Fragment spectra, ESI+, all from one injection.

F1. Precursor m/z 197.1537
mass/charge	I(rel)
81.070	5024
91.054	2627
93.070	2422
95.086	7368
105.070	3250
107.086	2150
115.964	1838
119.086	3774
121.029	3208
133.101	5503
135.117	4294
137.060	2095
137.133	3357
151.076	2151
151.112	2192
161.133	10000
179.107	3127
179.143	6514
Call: Ion formula C12H21O2+; adduct and structure open. (p = 0.99). RT = 4.9 min.
Annotated peaks: 81.070 C6H9+; 91.054 C7H7+; 93.070 C7H9+; 95.086 C7H11+; 105.070 C8H9+ (C4H12O2 lost); 107.086 C8H11+ (C4H10O2 lost); 119.086 C9H11+ (C3H10O2 lost); 133.101 C10H13+ (C2H8O2 lost); 135.117 C10H15+ (C2H6O2 lost); 137.133 C10H17+ (C2H4O2 lost); 151.112 C10H15O+ (C2H6O lost); 161.133 C12H17+ (2 H2O lost); 179.143 C12H19O+ (H2O lost)

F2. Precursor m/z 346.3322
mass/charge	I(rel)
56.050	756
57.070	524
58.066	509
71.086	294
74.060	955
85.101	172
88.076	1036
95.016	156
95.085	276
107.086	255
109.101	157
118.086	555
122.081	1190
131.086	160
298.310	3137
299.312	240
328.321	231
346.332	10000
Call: Ion formula C20H44NO3+; adduct and structure open. Likely class: Organonitrogen compounds. (p = 0.98). RT = 5.2 min.
Annotated peaks: 56.050 C3H6N+; 57.070 C4H9+; 58.066 C3H8N+; 71.086 C5H11+; 74.060 C3H8NO+; 85.101 C6H13+; 88.076 C4H10NO+; 95.085 C7H11+; 107.086 C8H11+; 109.101 C8H13+; 118.086 C5H12NO2+; 122.081 C4H12NO3+; 298.310 C19H40NO+ (CH4O2 lost); 328.321 C20H42NO2+ (H2O lost); 346.332 C20H44NO3+ precursor

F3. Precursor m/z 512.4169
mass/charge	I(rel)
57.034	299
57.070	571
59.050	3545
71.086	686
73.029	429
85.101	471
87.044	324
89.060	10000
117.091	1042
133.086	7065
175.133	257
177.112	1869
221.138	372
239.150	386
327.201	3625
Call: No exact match. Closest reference: Polidocanol, CCCCCCCCCCCCOCCOCCOCCOCCOCCOCCOCCOCCOCCO ([M+NH4]+ 600.4681), shifted by -88.0524 (-C4H8O2). Formula C26H54O8, [M+NH4]+. The scaffold is a hypothesis. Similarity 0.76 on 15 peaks. RT = 5.5 min.
Annotated peaks: 57.070 C4H9+; 71.086 C5H11+; 85.101 C6H13+; 87.044 C4H7O2+; 89.060 C4H9O2+; 117.091 C6H13O2+; 133.086 C6H13O3+; 177.112 C8H17O4+; 221.138 C10H21O5+; 239.150 C10H23O6+; 327.201 C14H31O8+

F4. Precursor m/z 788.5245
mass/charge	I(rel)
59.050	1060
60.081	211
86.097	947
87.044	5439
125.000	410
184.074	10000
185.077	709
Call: Precursor ion composition C45H75NO8P+; no structure assigned. RT = 5.5 min.
Annotated peaks: 59.050 C3H7O+; 86.097 C5H12N+; 87.044 C4H7O2+; 125.000 C2H6O4P+; 184.074 C5H15NO4P+

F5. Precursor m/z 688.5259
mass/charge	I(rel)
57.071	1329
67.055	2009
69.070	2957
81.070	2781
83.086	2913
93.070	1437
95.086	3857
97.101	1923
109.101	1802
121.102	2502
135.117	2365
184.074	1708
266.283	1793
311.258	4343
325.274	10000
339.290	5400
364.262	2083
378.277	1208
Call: Ion formula C38H75NO7P+; adduct and structure open. Likely class: Glycerophospholipids. (p = 1.00). RT = 5.5 min.
Annotated peaks: 57.071 C4H9+; 67.055 C5H7+; 69.070 C5H9+; 81.070 C6H9+; 83.086 C6H11+; 93.070 C7H9+; 95.086 C7H11+; 97.101 C7H13+; 109.101 C8H13+; 121.102 C9H13+; 135.117 C10H15+; 184.074 C5H15NO4P+; 311.258 C19H35O3+; 325.274 C20H37O3+; 339.290 C21H39O3+; 378.277 C19H41NO4P+

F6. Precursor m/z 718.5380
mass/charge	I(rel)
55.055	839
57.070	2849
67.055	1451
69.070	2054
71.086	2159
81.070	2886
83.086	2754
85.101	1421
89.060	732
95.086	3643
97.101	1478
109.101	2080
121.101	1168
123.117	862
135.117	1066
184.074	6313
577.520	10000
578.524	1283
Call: Ion formula C39H77NO8P+; adduct and structure open. Likely class: Glycerophospholipids. (p = 1.00). RT = 5.6 min.
Annotated peaks: 55.055 C4H7+; 57.070 C4H9+; 67.055 C5H7+; 69.070 C5H9+; 71.086 C5H11+; 81.070 C6H9+; 83.086 C6H11+; 85.101 C6H13+; 95.086 C7H11+; 97.101 C7H13+; 109.101 C8H13+; 121.101 C9H13+; 123.117 C9H15+; 135.117 C10H15+; 184.074 C5H15NO4P+; 577.520 C37H69O4+

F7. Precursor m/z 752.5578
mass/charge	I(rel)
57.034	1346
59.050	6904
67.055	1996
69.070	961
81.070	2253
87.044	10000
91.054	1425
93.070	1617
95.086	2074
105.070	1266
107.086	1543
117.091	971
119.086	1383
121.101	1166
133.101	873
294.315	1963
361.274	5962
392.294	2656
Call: Ion formula C43H79NO7P+; adduct and structure open. Likely class: Glycerophospholipids. (p = 0.93). RT = 6.0 min.
Annotated peaks: 57.034 C3H5O+; 59.050 C3H7O+; 67.055 C5H7+; 69.070 C5H9+; 81.070 C6H9+; 87.044 C4H7O2+; 91.054 C7H7+; 93.070 C7H9+; 95.086 C7H11+; 105.070 C8H9+; 107.086 C8H11+; 117.091 C6H13O2+; 119.086 C9H11+; 121.101 C9H13+; 133.101 C10H13+; 294.315 C20H40N+; 361.274 C23H37O3+

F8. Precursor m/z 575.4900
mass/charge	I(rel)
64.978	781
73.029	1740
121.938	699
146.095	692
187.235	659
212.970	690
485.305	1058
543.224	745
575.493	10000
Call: Unknown. RT = 7.0 min

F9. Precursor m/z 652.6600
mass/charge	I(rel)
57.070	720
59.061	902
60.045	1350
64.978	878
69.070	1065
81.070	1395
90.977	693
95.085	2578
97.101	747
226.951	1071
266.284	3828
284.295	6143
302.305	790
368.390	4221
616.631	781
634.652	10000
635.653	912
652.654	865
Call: Likely formula C42H85NO3 ([M+H]+, ion C42H86NO3+). Likely class: Sphingolipids. (p = 0.97). RT = 7.6 min.
Annotated peaks: 57.070 C4H9+; 60.045 C2H6NO+; 69.070 C5H9+; 81.070 C6H9+; 95.085 C7H11+; 97.101 C7H13+; 266.284 C18H36N+; 284.295 C18H38NO+; 302.305 C18H40NO2+; 368.390 C24H50NO+; 634.652 C42H84NO2+ (H2O lost); 652.654 C42H86NO3+ precursor

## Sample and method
Organism: Homo sapiens
MS platform: Q Exactive
Extract: methanol
Material: urine
Clinical group: healthy
Method: C18 positive ESI, Q Exactive
Project: Amerindians UrbanizationGradient
